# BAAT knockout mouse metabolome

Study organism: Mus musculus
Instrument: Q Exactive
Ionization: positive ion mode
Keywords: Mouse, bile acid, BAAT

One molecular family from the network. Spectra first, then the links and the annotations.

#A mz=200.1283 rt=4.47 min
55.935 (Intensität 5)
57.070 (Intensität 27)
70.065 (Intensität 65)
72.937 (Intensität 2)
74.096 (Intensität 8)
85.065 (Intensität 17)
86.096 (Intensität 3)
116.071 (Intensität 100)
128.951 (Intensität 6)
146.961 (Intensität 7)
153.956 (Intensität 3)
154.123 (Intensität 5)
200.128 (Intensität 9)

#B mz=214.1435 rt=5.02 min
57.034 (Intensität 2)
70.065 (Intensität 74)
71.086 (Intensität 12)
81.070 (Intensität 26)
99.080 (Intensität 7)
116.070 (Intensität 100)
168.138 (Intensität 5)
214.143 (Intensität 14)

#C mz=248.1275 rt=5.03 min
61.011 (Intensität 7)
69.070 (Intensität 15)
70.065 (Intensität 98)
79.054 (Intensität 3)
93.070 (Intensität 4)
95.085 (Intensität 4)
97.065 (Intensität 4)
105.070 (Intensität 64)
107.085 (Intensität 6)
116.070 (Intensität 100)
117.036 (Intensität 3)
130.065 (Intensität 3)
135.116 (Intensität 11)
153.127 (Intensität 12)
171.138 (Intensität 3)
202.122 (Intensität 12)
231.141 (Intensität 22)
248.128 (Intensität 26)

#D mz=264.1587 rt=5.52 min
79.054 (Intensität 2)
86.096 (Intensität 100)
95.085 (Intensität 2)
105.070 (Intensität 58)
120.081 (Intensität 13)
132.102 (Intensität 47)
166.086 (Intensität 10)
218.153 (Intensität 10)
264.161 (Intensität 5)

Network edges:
D - C: 16.031 (+CH4)
C - A: 47.999 (+C4)
B - A: 14.015 (+CH2)

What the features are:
C: Level 3: C14H17NO3 | [M+H]+ | O=C(O)C1CCCN1C(=O)CCc1ccccc1 or isomer
D: Fragments: 132.102 C6H14NO2+, 105.070 C8H9+, 86.096 C5H12N+. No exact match. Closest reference: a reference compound, CC(C)C(NC(=O)CCc1ccccc1)C(=O)O ([M+H]+ 250.1438), shifted by +14.0157 (+CH2). Likely C15H21NO3, observed as [M+H]+. Suggests one more CH2 (methylated form or homolog).
A: Likely formula C10H17NO3 ([M+H]+, ion C10H18NO3+). Class: Carboxylic acids and derivatives.
B: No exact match. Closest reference: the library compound, CCCCCCCCCCCC(=O)N1CCCC1C(=O)O ([M+H]+ 298.2377), shifted by -84.0939 (-C6H12). Formula C11H19NO3, [M+H]+. Most simply C6H12 fewer (shorter chain), position undetermined. Treat the relationship as a lead only.
